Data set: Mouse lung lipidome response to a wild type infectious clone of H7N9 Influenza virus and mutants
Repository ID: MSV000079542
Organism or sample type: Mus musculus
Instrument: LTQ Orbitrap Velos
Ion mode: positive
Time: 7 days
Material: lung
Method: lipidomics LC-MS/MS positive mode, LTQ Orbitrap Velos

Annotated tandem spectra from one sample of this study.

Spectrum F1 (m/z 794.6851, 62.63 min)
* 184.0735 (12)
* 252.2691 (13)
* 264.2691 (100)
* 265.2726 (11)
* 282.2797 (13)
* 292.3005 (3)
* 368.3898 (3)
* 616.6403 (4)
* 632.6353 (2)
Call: Likely formula C48H93NO8 ([M+H-H2O]+, ion C48H92NO7+).
Annotated peaks: 616.6403 C42H82NO+; 282.2797 C18H36NO+; 264.2691 C18H34N+; 252.2691 C17H34N+; 184.0735 C9H12O4+•

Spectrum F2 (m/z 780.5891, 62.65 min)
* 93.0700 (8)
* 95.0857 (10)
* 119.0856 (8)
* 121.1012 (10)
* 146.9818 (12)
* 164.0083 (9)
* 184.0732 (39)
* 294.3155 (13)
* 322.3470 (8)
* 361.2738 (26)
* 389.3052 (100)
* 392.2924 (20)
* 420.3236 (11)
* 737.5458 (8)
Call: The ion is C45H83NO7P+. Likely class: Glycerophospholipids.
Annotated peaks: 737.5458 C43H78O7P+ loss of C2H5N; 420.3236 C22H47NO4P+; 392.2924 C20H43NO4P+; 389.3052 C25H41O3+; 361.2738 C23H37O3+; 322.3470 C22H44N+; 294.3155 C20H40N+; 184.0732 C5H15NO4P+; 121.1012 C9H13+; 119.0856 C9H11+; 95.0857 C7H11+; 93.0700 C7H9+

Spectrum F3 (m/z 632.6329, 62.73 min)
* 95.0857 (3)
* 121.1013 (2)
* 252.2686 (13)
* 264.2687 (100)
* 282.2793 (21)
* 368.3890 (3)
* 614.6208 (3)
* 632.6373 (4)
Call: Level 3: Cer 18:1;O2/24:0 | C42H83NO3 | [M+H-H2O]+.
Annotated peaks: 632.6373 precursor; 282.2793 C18H36NO+; 264.2687 C18H34N+; 252.2686 C17H34N+

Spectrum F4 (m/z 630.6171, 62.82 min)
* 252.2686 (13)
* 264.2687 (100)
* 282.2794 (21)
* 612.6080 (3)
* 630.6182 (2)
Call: Likely formula C42H81NO3 ([M+H-H2O]+, ion C42H80NO2+). Likely class: Sphingolipids.
Annotated peaks: 630.6182 precursor; 282.2794 C18H36NO+; 264.2687 C18H34N+; 252.2686 C17H34N+

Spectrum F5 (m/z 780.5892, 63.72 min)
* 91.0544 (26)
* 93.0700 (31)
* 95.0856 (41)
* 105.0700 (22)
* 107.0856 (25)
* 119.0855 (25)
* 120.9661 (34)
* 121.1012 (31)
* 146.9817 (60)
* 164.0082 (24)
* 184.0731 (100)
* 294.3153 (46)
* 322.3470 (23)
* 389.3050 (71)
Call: The ion is C45H83NO7P+. Likely class: Glycerophospholipids.
Annotated peaks: 389.3050 C25H41O3+; 322.3470 C22H44N+; 294.3153 C20H40N+; 184.0731 C5H15NO4P+; 121.1012 C9H13+; 119.0855 C9H11+; 107.0856 C8H11+; 105.0700 C8H9+; 95.0856 C7H11+; 93.0700 C7H9+; 91.0544 C7H7+

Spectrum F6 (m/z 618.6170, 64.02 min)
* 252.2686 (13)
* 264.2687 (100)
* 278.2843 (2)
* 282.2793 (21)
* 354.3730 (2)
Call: Cer 18:1;O2/23:0, C41H81NO3, [M+H-H2O]+; ceramide by its class-specific fragments.
Annotated peaks: 282.2793 C18H36NO+; 264.2687 C18H34N+; 252.2686 C17H34N+

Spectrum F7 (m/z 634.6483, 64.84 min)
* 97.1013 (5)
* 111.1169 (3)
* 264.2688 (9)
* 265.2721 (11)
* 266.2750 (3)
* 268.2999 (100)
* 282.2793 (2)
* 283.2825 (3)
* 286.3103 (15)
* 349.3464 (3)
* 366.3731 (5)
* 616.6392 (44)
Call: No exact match. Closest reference: Cer 42:2;O2 ([M+H-H2O]+ 630.6184), shifted by +4.0313 (+H4). 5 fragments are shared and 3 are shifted. Ion formula C42H84NO2+. Probably four more hydrogens; the site is not known. Treat the relationship as a lead only.
Annotated peaks: 616.6392 C42H82NO+ loss of H2O; 286.3103 C18H40NO+; 282.2793 C18H36NO+; 268.2999 C18H38N+; 264.2688 C18H34N+

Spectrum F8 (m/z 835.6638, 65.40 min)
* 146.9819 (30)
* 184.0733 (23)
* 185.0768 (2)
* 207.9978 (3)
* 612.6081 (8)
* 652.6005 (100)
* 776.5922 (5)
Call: Likely formula C47H93N2O6P ([M+Na]+, ion C47H93N2NaO6P+).
Annotated peaks: 776.5922 C44H84NNaO6P+ loss of C3H9N; 146.9819 C2H5NaO4P+

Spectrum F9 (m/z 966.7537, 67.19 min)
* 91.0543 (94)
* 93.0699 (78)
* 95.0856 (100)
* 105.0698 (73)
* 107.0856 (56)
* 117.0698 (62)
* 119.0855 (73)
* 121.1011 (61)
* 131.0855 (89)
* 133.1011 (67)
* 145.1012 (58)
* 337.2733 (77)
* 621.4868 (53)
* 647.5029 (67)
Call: Likely formula C63H96O6 ([M+NH4]+, ion C63H100NO6+).
Annotated peaks: 647.5029 C43H67O4+; 621.4868 C41H65O4+; 337.2733 C21H37O3+; 145.1012 C11H13+; 133.1011 C10H13+; 131.0855 C10H11+; 121.1011 C9H13+; 119.0855 C9H11+; 117.0698 C9H9+; 107.0856 C8H11+; 105.0698 C8H9+; 95.0856 C7H11+; 93.0699 C7H9+; 91.0543 C7H7+

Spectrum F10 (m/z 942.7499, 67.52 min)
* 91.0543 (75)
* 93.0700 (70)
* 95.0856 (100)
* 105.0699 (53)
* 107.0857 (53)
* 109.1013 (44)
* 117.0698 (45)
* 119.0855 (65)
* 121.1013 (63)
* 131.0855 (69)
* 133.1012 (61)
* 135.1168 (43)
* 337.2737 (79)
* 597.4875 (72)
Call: triacylglycerol; TG 58:11; C61H96O6; [M+NH4]+.
Annotated peaks: 597.4875 C39H65O4+; 337.2737 C21H37O3+; 135.1168 C10H15+; 133.1012 C10H13+; 131.0855 C10H11+; 121.1013 C9H13+; 119.0855 C9H11+; 117.0698 C9H9+; 109.1013 C8H13+; 107.0857 C8H11+; 105.0699 C8H9+; 95.0856 C7H11+; 93.0700 C7H9+; 91.0543 C7H7+

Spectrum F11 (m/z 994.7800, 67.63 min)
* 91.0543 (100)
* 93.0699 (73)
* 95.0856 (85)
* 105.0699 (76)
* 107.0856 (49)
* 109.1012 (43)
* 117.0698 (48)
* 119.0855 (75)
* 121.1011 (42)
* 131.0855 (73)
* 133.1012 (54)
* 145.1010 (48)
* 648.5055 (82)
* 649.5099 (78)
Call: Level 3: C65H100O6 | [M+NH4]+ | TG 62:13 or isomer.
Annotated peaks: 145.1010 C11H13+; 133.1012 C10H13+; 131.0855 C10H11+; 121.1011 C9H13+; 119.0855 C9H11+; 117.0698 C9H9+; 109.1012 C8H13+; 107.0856 C8H11+; 105.0699 C8H9+; 95.0856 C7H11+; 93.0699 C7H9+; 91.0543 C7H7+

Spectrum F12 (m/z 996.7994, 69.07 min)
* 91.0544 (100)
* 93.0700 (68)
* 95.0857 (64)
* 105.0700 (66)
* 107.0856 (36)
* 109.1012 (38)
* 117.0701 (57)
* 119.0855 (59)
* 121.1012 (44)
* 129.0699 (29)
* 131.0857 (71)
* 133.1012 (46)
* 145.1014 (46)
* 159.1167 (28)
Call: Tentative composition C65H106NO6+.
Annotated peaks: 159.1167 C12H15+; 145.1014 C11H13+; 133.1012 C10H13+; 131.0857 C10H11+; 129.0699 C10H9+; 121.1012 C9H13+; 119.0855 C9H11+; 117.0701 C9H9+; 109.1012 C8H13+; 107.0856 C8H11+; 105.0700 C8H9+; 95.0857 C7H11+; 93.0700 C7H9+; 91.0544 C7H7+

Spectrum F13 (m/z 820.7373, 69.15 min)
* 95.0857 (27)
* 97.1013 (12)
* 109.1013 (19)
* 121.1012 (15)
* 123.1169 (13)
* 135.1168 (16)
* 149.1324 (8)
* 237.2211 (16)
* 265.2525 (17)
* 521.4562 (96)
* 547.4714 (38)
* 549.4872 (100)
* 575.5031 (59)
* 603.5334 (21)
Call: triacylglycerol; TG 48:2; C51H94O6; [M+NH4]+. Sum composition; the individual chains are not resolved.
Annotated peaks: 603.5334 C39H71O4+; 575.5031 C37H67O4+; 549.4872 C35H65O4+; 547.4714 C35H63O4+; 521.4562 C33H61O4+; 265.2525 C18H33O+; 237.2211 C16H29O+; 149.1324 C11H17+; 135.1168 C10H15+; 123.1169 C9H15+; 121.1012 C9H13+; 109.1013 C8H13+; 97.1013 C7H13+; 95.0857 C7H11+

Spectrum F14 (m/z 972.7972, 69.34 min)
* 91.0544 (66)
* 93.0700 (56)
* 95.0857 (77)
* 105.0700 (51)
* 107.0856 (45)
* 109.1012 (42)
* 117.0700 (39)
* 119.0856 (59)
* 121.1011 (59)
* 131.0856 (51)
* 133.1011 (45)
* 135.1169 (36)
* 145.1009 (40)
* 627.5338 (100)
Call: triacylglycerol; TG 60:10; C63H102O6; [M+NH4]+. Only the total of carbons and double bonds is known.
Annotated peaks: 627.5338 C41H71O4+; 145.1009 C11H13+; 135.1169 C10H15+; 133.1011 C10H13+; 131.0856 C10H11+; 121.1011 C9H13+; 119.0856 C9H11+; 117.0700 C9H9+; 109.1012 C8H13+; 107.0856 C8H11+; 105.0700 C8H9+; 95.0857 C7H11+; 93.0700 C7H9+; 91.0544 C7H7+

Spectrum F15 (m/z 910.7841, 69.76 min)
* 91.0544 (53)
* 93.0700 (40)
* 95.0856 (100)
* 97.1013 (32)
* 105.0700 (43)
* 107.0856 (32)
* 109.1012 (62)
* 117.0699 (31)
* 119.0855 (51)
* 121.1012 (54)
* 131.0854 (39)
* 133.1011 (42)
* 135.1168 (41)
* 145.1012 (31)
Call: Likely formula C58H100O6 ([M+NH4]+, ion C58H104NO6+). Likely class: Glycerolipids.
Annotated peaks: 145.1012 C11H13+; 135.1168 C10H15+; 133.1011 C10H13+; 131.0854 C10H11+; 121.1012 C9H13+; 119.0855 C9H11+; 117.0699 C9H9+; 109.1012 C8H13+; 107.0856 C8H11+; 105.0700 C8H9+; 97.1013 C7H13+; 95.0856 C7H11+; 93.0700 C7H9+; 91.0544 C7H7+

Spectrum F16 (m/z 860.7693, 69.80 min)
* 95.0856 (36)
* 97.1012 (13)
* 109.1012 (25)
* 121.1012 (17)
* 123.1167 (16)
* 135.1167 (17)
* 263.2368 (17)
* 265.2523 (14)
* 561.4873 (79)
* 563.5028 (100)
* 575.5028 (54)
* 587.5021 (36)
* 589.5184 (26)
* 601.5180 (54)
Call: Lipid: TG 51:3 (C54H98O6, [M+NH4]+).
Annotated peaks: 601.5180 C39H69O4+; 589.5184 C38H69O4+; 587.5021 C38H67O4+; 575.5028 C37H67O4+; 563.5028 C36H67O4+; 561.4873 C36H65O4+; 265.2523 C18H33O+; 263.2368 C18H31O+; 135.1167 C10H15+; 123.1167 C9H15+; 121.1012 C9H13+; 109.1012 C8H13+; 97.1012 C7H13+; 95.0856 C7H11+

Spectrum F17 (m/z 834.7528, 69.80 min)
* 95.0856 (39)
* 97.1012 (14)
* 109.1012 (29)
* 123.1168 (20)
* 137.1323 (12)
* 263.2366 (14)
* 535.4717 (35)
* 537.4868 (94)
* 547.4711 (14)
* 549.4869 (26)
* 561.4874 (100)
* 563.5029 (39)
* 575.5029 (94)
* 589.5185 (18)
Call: Level 3: TG 49:2 | C52H96O6 | [M+NH4]+. Sum composition; the individual chains are not resolved.
Annotated peaks: 589.5185 C38H69O4+; 575.5029 C37H67O4+; 563.5029 C36H67O4+; 561.4874 C36H65O4+; 549.4869 C35H65O4+; 547.4711 C35H63O4+; 537.4868 C34H65O4+; 535.4717 C34H63O4+; 263.2366 C18H31O+; 137.1323 C10H17+; 123.1168 C9H15+; 109.1012 C8H13+; 97.1012 C7H13+; 95.0856 C7H11+

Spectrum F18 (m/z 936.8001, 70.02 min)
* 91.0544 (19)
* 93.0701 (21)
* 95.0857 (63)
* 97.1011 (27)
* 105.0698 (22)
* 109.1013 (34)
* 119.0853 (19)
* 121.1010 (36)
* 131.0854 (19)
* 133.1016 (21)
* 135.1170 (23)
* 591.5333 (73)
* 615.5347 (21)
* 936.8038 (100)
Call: Likely formula C60H102O6 ([M+NH4]+, ion C60H106NO6+).
Annotated peaks: 936.8038 precursor; 615.5347 C40H71O4+; 591.5333 C38H71O4+; 135.1170 C10H15+; 133.1016 C10H13+; 131.0854 C10H11+; 121.1010 C9H13+; 119.0853 C9H11+; 109.1013 C8H13+; 105.0698 C8H9+; 97.1011 C7H13+; 95.0857 C7H11+; 93.0701 C7H9+; 91.0544 C7H7+

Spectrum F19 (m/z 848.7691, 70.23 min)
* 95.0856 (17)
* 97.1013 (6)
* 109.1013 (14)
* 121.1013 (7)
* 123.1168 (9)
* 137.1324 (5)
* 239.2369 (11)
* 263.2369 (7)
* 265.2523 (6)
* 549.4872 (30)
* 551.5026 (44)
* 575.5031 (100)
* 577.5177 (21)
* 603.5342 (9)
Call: [M+NH4]+ of TG 50:2, C53H98O6 (rule-based lipid annotation).
Annotated peaks: 603.5342 C39H71O4+; 577.5177 C37H69O4+; 575.5031 C37H67O4+; 551.5026 C35H67O4+; 549.4872 C35H65O4+; 265.2523 C18H33O+; 263.2369 C18H31O+; 239.2369 C16H31O+; 137.1324 C10H17+; 123.1168 C9H15+; 121.1013 C9H13+; 109.1013 C8H13+; 97.1013 C7H13+; 95.0856 C7H11+

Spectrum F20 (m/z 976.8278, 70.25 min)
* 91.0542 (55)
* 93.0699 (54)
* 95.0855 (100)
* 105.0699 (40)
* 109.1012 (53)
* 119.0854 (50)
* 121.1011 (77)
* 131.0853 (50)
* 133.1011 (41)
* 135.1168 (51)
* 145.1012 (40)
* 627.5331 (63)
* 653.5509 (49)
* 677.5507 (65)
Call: [M+NH4]+ of TG 60:8, C63H106O6 (rule-based lipid annotation).
Annotated peaks: 677.5507 C45H73O4+; 653.5509 C43H73O4+; 627.5331 C41H71O4+; 145.1012 C11H13+; 135.1168 C10H15+; 133.1011 C10H13+; 131.0853 C10H11+; 121.1011 C9H13+; 119.0854 C9H11+; 109.1012 C8H13+; 105.0699 C8H9+; 95.0855 C7H11+; 93.0699 C7H9+; 91.0542 C7H7+

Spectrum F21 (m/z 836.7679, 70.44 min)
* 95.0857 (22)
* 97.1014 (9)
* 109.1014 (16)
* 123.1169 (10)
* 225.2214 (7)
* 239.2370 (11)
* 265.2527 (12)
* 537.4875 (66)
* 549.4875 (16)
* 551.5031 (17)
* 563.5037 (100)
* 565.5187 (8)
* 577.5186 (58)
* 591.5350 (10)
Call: [M+NH4]+ of TG 49:1, C52H98O6 (rule-based lipid annotation).
Annotated peaks: 591.5350 C38H71O4+; 577.5186 C37H69O4+; 565.5187 C36H69O4+; 563.5037 C36H67O4+; 551.5031 C35H67O4+; 549.4875 C35H65O4+; 537.4875 C34H65O4+; 265.2527 C18H33O+; 239.2370 C16H31O+; 225.2214 C15H29O+; 123.1169 C9H15+; 109.1014 C8H13+; 97.1014 C7H13+; 95.0857 C7H11+

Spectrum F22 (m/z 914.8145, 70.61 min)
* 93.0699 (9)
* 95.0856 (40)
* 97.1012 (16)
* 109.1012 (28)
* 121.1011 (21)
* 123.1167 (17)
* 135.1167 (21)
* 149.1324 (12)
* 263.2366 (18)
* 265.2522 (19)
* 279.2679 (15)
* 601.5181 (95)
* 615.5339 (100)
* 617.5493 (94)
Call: Lipid: TG 55:4 (C58H104O6, [M+NH4]+).
Annotated peaks: 617.5493 C40H73O4+; 615.5339 C40H71O4+; 601.5181 C39H69O4+; 279.2679 C19H35O+; 265.2522 C18H33O+; 263.2366 C18H31O+; 149.1324 C11H17+; 135.1167 C10H15+; 123.1167 C9H15+; 121.1011 C9H13+; 109.1012 C8H13+; 97.1012 C7H13+; 95.0856 C7H11+; 93.0699 C7H9+

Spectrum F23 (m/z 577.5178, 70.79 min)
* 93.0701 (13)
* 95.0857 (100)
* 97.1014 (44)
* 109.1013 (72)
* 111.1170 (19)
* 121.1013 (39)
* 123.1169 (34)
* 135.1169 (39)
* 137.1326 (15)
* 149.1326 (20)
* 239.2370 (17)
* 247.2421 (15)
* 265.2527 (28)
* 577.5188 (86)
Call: The ion is C37H69O4+. Likely class: Glycerolipids.
Annotated peaks: 577.5188 precursor; 265.2527 C18H33O+; 247.2421 C18H31+; 239.2370 C16H31O+; 149.1326 C11H17+; 137.1326 C10H17+; 135.1169 C10H15+; 123.1169 C9H15+; 121.1013 C9H13+; 111.1170 C8H15+; 109.1013 C8H13+; 97.1014 C7H13+; 95.0857 C7H11+; 93.0701 C7H9+

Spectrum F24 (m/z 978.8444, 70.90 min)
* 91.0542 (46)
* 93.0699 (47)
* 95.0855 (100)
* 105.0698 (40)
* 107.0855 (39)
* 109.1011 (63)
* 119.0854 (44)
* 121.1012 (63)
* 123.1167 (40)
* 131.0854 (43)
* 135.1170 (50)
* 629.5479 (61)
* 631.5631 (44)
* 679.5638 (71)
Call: Level 3: TG 60:7 | C63H108O6 | [M+NH4]+.
Annotated peaks: 679.5638 C45H75O4+; 631.5631 C41H75O4+; 629.5479 C41H73O4+; 135.1170 C10H15+; 131.0854 C10H11+; 123.1167 C9H15+; 121.1012 C9H13+; 119.0854 C9H11+; 109.1011 C8H13+; 107.0855 C8H11+; 105.0698 C8H9+; 95.0855 C7H11+; 93.0699 C7H9+; 91.0542 C7H7+

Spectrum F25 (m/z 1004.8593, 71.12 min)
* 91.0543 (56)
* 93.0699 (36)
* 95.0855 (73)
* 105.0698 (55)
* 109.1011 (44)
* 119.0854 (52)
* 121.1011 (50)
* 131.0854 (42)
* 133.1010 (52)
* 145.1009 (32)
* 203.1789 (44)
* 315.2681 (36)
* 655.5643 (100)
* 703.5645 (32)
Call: triacylglycerol; TG 62:8; C65H110O6; [M+NH4]+.
Annotated peaks: 703.5645 C47H75O4+; 655.5643 C43H75O4+; 315.2681 C22H35O+; 203.1789 C15H23+; 145.1009 C11H13+; 133.1010 C10H13+; 131.0854 C10H11+; 121.1011 C9H13+; 119.0854 C9H11+; 109.1011 C8H13+; 105.0698 C8H9+; 95.0855 C7H11+; 93.0699 C7H9+; 91.0543 C7H7+

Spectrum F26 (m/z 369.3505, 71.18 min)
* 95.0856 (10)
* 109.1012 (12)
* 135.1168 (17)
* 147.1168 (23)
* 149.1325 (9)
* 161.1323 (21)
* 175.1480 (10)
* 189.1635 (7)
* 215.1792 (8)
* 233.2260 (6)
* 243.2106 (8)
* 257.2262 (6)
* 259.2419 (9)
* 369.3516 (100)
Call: The ion is C27H45+.
Annotated peaks: 369.3516 precursor; 259.2419 C19H31+; 257.2262 C19H29+; 243.2106 C18H27+; 233.2260 C17H29+; 215.1792 C16H23+; 189.1635 C14H21+; 175.1480 C13H19+; 161.1323 C12H17+; 149.1325 C11H17+; 147.1168 C11H15+; 135.1168 C10H15+; 109.1012 C8H13+; 95.0856 C7H11+

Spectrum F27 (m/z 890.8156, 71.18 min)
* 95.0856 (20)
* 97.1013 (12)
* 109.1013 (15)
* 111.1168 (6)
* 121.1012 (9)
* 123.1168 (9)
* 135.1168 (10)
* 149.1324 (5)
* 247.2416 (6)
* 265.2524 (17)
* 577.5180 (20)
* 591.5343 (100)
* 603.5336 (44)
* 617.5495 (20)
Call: [M+NH4]+ of TG 53:2, C56H104O6 (rule-based lipid annotation). Sum composition; the individual chains are not resolved.
Annotated peaks: 617.5495 C40H73O4+; 603.5336 C39H71O4+; 591.5343 C38H71O4+; 577.5180 C37H69O4+; 265.2524 C18H33O+; 247.2416 C18H31+; 149.1324 C11H17+; 135.1168 C10H15+; 123.1168 C9H15+; 121.1012 C9H13+; 111.1168 C8H15+; 109.1013 C8H13+; 97.1013 C7H13+; 95.0856 C7H11+

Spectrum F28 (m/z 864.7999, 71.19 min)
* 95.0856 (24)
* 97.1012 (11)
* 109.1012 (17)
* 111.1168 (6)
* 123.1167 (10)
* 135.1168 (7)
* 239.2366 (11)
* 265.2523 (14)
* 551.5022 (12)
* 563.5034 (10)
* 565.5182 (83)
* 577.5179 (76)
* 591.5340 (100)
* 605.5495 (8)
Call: [M+NH4]+ of TG 51:1, C54H102O6 (rule-based lipid annotation).
Annotated peaks: 605.5495 C39H73O4+; 591.5340 C38H71O4+; 577.5179 C37H69O4+; 565.5182 C36H69O4+; 563.5034 C36H67O4+; 551.5022 C35H67O4+; 265.2523 C18H33O+; 239.2366 C16H31O+; 135.1168 C10H15+; 123.1167 C9H15+; 111.1168 C8H15+; 109.1012 C8H13+; 97.1012 C7H13+; 95.0856 C7H11+

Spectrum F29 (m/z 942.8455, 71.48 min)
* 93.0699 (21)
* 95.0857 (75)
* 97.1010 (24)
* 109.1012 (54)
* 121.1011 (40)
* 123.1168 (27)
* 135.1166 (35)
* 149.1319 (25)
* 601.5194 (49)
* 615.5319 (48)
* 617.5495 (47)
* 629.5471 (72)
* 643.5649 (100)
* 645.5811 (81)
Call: [M+NH4]+ of TG 57:4, C60H108O6 (rule-based lipid annotation). Sum composition; the individual chains are not resolved.
Annotated peaks: 645.5811 C42H77O4+; 643.5649 C42H75O4+; 617.5495 C40H73O4+; 615.5319 C40H71O4+; 601.5194 C39H69O4+; 149.1319 C11H17+; 135.1166 C10H15+; 123.1168 C9H15+; 121.1011 C9H13+; 109.1012 C8H13+; 97.1010 C7H13+; 95.0857 C7H11+; 93.0699 C7H9+

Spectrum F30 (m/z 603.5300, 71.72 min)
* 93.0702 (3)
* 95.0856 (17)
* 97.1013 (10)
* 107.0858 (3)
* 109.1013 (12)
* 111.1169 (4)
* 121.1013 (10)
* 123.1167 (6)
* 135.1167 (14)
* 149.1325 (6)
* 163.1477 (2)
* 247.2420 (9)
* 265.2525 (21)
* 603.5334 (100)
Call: Likely formula C39H72O5 ([M+H-H2O]+, ion C39H71O4+).
Annotated peaks: 603.5334 precursor; 265.2525 C18H33O+; 247.2420 C18H31+; 163.1477 C12H19+; 149.1325 C11H17+; 135.1167 C10H15+; 123.1167 C9H15+; 121.1013 C9H13+; 111.1169 C8H15+; 109.1013 C8H13+; 107.0858 C8H11+; 97.1013 C7H13+; 95.0856 C7H11+; 93.0702 C7H9+

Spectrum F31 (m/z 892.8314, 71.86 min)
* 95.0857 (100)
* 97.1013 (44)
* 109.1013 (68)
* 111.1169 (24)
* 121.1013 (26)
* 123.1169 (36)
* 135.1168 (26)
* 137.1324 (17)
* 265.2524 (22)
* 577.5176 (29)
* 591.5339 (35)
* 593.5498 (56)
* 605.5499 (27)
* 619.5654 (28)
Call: Lipid: TG 53:1 (C56H106O6, [M+NH4]+). Only the total of carbons and double bonds is known.
Annotated peaks: 619.5654 C40H75O4+; 605.5499 C39H73O4+; 593.5498 C38H73O4+; 591.5339 C38H71O4+; 577.5176 C37H69O4+; 265.2524 C18H33O+; 137.1324 C10H17+; 135.1168 C10H15+; 123.1169 C9H15+; 121.1013 C9H13+; 111.1169 C8H15+; 109.1013 C8H13+; 97.1013 C7H13+; 95.0857 C7H11+

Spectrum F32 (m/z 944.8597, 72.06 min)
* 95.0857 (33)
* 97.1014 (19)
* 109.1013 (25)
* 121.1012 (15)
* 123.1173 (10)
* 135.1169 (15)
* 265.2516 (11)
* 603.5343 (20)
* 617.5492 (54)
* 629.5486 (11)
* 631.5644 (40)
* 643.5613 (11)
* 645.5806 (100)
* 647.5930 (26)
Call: Level 3: TG 57:3 | C60H110O6 | [M+NH4]+.
Annotated peaks: 645.5806 C42H77O4+; 631.5644 C41H75O4+; 629.5486 C41H73O4+; 617.5492 C40H73O4+; 603.5343 C39H71O4+; 265.2516 C18H33O+; 135.1169 C10H15+; 123.1173 C9H15+; 121.1012 C9H13+; 109.1013 C8H13+; 97.1014 C7H13+; 95.0857 C7H11+

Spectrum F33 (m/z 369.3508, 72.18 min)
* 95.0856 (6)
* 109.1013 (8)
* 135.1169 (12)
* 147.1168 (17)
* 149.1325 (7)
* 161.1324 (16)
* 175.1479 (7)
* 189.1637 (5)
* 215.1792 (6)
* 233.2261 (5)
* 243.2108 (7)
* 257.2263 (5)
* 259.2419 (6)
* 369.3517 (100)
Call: The ion is C27H45+. Likely class: Steroids and steroid derivatives.
Annotated peaks: 369.3517 precursor; 259.2419 C19H31+; 257.2263 C19H29+; 243.2108 C18H27+; 233.2261 C17H29+; 215.1792 C16H23+; 189.1637 C14H21+; 175.1479 C13H19+; 161.1324 C12H17+; 149.1325 C11H17+; 147.1168 C11H15+; 135.1169 C10H15+; 109.1013 C8H13+; 95.0856 C7H11+
